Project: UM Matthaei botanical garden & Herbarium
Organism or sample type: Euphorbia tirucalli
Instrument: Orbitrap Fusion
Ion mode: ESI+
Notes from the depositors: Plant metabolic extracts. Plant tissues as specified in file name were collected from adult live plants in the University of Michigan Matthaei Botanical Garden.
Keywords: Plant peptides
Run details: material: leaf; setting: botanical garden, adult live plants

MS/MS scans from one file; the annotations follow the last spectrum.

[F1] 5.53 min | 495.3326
major, 15-100%:
459.3112 [C28H43O5+ (loss of 2 H2O)] 477.3204 [C28H45O6+ (loss of H2O)] 495.3362 [precursor]
minor, 0-15%:
81.0704 199.0606 223.0961 [C12H15O4+] 237.1132 317.1740 441.2992
[F2] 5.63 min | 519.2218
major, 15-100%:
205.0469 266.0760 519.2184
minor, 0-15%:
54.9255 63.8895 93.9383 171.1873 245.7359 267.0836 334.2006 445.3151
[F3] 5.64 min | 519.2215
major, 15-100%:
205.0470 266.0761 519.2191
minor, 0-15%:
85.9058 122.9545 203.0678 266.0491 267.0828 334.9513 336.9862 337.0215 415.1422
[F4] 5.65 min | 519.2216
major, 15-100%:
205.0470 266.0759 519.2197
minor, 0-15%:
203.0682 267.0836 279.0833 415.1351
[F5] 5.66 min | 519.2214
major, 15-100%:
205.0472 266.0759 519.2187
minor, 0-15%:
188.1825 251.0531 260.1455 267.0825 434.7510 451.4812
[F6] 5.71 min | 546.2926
major, 15-100%:
217.1586 [C15H21O+] 235.1689 [C15H23O2+]
minor, 0-15%:
82.8661 133.0497 145.0499 147.1169 [C11H15+] 157.1014 [C12H13+] 159.1173 161.0951 189.1633 199.1475 336.9871 337.0229 481.5675
[F7] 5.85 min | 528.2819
major, 15-100%:
157.1011 [C12H13+] 199.1478 [C15H19+]
minor, 0-15%:
73.0293 85.0287 [C4H5O2+] 97.0289 115.0389 [C5H7O3+] 127.0390 133.0496 [C5H9O4+] 145.0492 [C6H9O4+] 163.0600
[F8] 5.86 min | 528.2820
major, 15-100%:
157.1012 [C12H13+] 199.1480 [C15H19+]
minor, 0-15%:
85.0290 [C4H5O2+] 97.0288 [C5H5O2+] 133.0498 [C5H9O4+] 145.0493 [C6H9O4+] 163.0602 [C6H11O5+] 205.9720
[F9] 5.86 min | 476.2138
major, 15-100%:
153.0182 [C7H5O4+] 167.0702 [C9H11O3+] 197.0806 [C10H13O4+] 367.1020
minor, 0-15%:
71.0499 109.0285 [C6H5O2+] 127.0390 155.0704 171.0288 [C7H7O5+] 215.0916 297.0594 315.0706 [C13H15O9+ (loss of C8H19NO2)] 336.9787 337.0142 385.1121
[F10] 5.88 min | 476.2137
major, 15-100%:
153.0181 [C7H5O4+] 167.0702 [C9H11O3+] 197.0807 [C10H13O4+] 367.1021
minor, 0-15%:
109.0286 [C6H5O2+] 127.0391 155.0699 [C8H11O3+] 171.0289 [C7H7O5+] 179.0700 213.0398 215.0903 297.0602 315.0704 [C13H15O9+ (loss of C8H19NO2)] 385.1123
[F11] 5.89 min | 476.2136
major, 15-100%:
153.0182 [C7H5O4+] 167.0702 [C9H11O3+] 197.0809 [C10H13O4+] 367.1029
minor, 0-15%:
109.0286 [C6H5O2+] 127.0390 155.0700 [C8H11O3+] 171.0290 [C7H7O5+] 179.0701 [C10H11O3+] 215.0913 297.0612 315.0708 [C13H15O9+ (loss of C8H19NO2)] 385.1132
[F12] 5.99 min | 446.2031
major, 15-100%:
105.0338 [C7H5O+] 113.0237 [C5H5O3+] 131.0340 [C5H7O4+] 159.0287 [C6H7O5+] 179.0704 [C10H11O3+] 197.0807 [C10H13O4+] 215.0914 [C10H15O5+]
minor, 0-15%:
85.0291 [C4H5O2+] 97.0290 [C5H5O2+] 141.0183 233.1017 [C10H17O6+]

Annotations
F1 (495.3326): Tentative composition C28H47O7+. (p = 0.68)
F2 (519.2218): Unassigned.
F3 (519.2215): No annotation.
F4 (519.2216): Not annotated.
F5 (519.2214): Unassigned.
F6 (546.2926): C26H44NO11+; most likely C26H40O11 as [M+NH4]+. No structure assigned. Class: Prenol lipids.
F7 (528.2819): C26H42NO10+; most likely C26H38O10 as [M+NH4]+. No structure assigned. Class: Prenol lipids.
F8 (528.2820): C26H42NO10+; most likely C26H38O10 as [M+NH4]+. No structure assigned. Class: Prenol lipids. (p = 0.98)
F9 (476.2138): C21H34NO11+; most likely C21H30O11 as [M+NH4]+. No structure assigned.
F10 (476.2137): C21H34NO11+; most likely C21H30O11 as [M+NH4]+. No structure assigned. (p = 0.98)
F11 (476.2136): C21H34NO11+; most likely C21H30O11 as [M+NH4]+. No structure assigned.
F12 (446.2031): C20H32NO10+; most likely C20H28O10 as [M+NH4]+. No structure assigned. Class: Organooxygen compounds. (p = 0.91).
Structure candidates for C20H28O10 [M+NH4]+, most likely first: CCCCOC(=O)C1OC(OCC(O)COC(=O)c2ccccc2)C(O)C(O)C1O (in silico): 13%; other: 87%
